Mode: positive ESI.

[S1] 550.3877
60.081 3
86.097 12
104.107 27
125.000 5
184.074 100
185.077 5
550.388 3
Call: Level 3: LPC 20:1 | C28H56NO7P | [M+H]+. Elutes at 258 s.

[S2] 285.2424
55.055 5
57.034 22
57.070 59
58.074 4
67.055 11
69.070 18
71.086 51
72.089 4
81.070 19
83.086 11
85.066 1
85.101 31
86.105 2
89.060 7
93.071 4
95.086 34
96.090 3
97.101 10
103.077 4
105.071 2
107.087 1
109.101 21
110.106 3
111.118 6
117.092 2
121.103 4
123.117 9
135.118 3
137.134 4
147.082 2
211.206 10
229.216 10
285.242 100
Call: Tentative composition C17H33O3+. Confidence 0.80. Elutes at 259 s.

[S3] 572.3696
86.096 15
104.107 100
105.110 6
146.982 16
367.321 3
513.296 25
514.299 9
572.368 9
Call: Likely formula C28H56NO7P ([M+Na]+, ion C28H56NNaO7P+). Likely class: Glycerophospholipids. Confidence 0.99. Elutes at 261 s.

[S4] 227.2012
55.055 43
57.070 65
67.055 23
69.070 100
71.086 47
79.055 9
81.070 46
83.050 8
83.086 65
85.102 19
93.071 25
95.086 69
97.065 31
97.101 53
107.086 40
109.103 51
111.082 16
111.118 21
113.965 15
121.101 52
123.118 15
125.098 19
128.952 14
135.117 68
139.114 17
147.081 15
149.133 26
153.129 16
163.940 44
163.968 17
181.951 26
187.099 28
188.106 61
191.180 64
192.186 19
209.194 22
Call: The ion is C14H27O2+. Likely class: Fatty Acyls. Confidence 1.00. Elutes at 264 s.

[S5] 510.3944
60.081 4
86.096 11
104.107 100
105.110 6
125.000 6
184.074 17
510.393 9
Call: C26H56NO6P, seen as [M+H]+: LPC O-18:0. (ether lysophosphatidylcholine). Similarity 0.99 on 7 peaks. Elutes at 264 s.

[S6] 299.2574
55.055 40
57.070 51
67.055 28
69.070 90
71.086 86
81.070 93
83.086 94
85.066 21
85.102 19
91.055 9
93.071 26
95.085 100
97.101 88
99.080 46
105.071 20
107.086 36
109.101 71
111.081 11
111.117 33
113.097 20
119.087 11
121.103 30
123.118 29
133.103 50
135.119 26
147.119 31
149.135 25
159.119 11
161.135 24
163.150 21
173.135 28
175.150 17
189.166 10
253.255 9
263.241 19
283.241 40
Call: The ion is C18H35O3+. Confidence 1.00. Elutes at 268 s.

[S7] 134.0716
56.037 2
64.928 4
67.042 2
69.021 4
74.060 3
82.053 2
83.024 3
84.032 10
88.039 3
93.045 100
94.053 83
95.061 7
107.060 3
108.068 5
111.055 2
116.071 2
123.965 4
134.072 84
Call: The ion is C7H8N3+. Confidence 1.00. Elutes at 269 s.

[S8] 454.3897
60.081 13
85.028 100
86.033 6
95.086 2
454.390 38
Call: The ion is C27H52NO4+. Likely class: Fatty Acyls. Confidence 1.00. Elutes at 270 s.

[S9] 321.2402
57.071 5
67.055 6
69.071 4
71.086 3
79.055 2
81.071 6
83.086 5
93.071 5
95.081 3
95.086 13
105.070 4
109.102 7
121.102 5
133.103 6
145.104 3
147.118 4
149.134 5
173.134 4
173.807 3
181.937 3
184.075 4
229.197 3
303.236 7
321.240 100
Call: The ion is C18H34NaO3+. This ion alone may not settle the call. Confidence 0.97. Elutes at 271 s.

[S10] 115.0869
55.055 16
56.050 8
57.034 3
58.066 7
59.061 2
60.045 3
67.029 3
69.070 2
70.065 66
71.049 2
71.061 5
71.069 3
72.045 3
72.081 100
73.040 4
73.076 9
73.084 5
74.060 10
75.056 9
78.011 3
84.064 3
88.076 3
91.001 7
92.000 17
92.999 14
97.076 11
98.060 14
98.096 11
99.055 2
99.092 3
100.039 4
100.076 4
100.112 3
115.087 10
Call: The ion is C5H11N2O+. Confidence 1.00. Elutes at 271 s.

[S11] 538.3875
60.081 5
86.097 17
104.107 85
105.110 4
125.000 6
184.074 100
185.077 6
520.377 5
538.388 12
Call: Lipid: LPC 19:0 (C27H56NO7P, [M+H]+). The spectrum gives chain length, not branching or attachment site. Elutes at 272 s.

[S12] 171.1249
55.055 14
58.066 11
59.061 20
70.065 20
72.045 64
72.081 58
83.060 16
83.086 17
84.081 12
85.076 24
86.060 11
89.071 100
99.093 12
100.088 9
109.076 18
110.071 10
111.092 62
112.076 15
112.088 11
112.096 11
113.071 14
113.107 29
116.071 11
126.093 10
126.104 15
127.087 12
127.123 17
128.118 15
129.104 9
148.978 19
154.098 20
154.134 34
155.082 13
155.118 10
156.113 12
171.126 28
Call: The ion is C7H15N4O+. Confidence 0.95. Elutes at 275 s.

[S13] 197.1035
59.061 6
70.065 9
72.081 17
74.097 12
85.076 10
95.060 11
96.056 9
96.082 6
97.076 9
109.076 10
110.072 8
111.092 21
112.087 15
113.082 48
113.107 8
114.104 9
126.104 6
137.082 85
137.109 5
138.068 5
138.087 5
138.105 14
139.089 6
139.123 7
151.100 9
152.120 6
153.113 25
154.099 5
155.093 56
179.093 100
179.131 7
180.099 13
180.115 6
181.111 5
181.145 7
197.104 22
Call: Likely formula C8H12N4O2 ([M+H]+, ion C8H13N4O2+). Confidence 0.94. Elutes at 277 s.

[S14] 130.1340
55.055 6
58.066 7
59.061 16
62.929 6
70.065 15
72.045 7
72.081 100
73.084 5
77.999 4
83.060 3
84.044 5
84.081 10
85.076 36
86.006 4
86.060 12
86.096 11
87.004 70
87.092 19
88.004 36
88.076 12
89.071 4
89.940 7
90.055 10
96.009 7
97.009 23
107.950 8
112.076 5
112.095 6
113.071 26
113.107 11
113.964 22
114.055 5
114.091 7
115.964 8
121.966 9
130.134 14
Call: Likely formula C6H15N3 ([M+H]+, ion C6H16N3+). Confidence 0.96. Elutes at 282 s.
Structure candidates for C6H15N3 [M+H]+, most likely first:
- N=CCNCCCCN (in silico) (17%)
- not listed (83%)

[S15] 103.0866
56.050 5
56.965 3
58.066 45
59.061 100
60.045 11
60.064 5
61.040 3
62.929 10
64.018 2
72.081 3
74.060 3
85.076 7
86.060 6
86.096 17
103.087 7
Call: Likely formula C4H10N2O ([M+H]+, ion C4H11N2O+). Confidence 0.93. Elutes at 284 s.
Structure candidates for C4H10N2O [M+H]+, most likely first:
- 1,4,5-oxadiazepane, C1COCCNN1 (6%)
- 2-methyl-1,3,4-oxadiazinane, CC1NNCCO1 (5%)
- 2,5-dimethyl-1,3,4-oxadiazolidine, CC1NNC(C)O1 (4%)
- not listed (85%)

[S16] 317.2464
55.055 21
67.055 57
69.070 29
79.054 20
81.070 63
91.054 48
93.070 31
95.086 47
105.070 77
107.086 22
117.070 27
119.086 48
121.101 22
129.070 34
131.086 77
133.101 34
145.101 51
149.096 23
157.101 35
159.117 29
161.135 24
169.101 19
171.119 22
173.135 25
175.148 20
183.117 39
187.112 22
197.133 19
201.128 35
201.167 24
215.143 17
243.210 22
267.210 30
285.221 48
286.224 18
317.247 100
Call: The ion is C21H33O2+. Confidence 1.00. Elutes at 285 s.

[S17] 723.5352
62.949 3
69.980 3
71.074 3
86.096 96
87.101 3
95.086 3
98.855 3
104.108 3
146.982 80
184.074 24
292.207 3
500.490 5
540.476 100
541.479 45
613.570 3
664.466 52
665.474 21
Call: Likely formula C39H77N2O6P ([M+Na]+, ion C39H77N2NaO6P+). Likely class: Sphingolipids. Confidence 0.98. Elutes at 290 s.

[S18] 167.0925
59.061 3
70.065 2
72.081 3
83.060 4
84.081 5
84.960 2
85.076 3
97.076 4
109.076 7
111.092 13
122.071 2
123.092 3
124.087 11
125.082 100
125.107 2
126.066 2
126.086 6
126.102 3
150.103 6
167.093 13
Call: Likely formula C7H10N4O ([M+H]+, ion C7H11N4O+). Likely class: Organonitrogen compounds. Confidence 0.94. Elutes at 291 s.
Structure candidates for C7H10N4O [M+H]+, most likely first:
- CC(=O)Nc1nc(C)nc(C)n1 (in silico) (6%)
- CC(=O)Nc1nnc(C)c(C)n1 (in silico) (5%)
- N-[6-(methylamino)pyrimidin-4-yl]acetamide, CNc1cc(NC(C)=O)ncn1 (4%)
- not listed (85%)

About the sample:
Organism: Mus musculus
Mass spectrometer: Q-Exactive
Preparation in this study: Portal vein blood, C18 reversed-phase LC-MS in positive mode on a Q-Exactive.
This injection: latitude and longitude as deposited: 32.84 N, 117.26 W; treatment: intermittent hypoxia (IHH); medium: high-fat diet; time: 6 weeks; genotype: LDLR knockout; material: portal vein blood; method: C18 reversed-phase, positive mode, Q-Exactive
Dataset: Mouse Blood Metabolites
Tags: Mouse, Blood
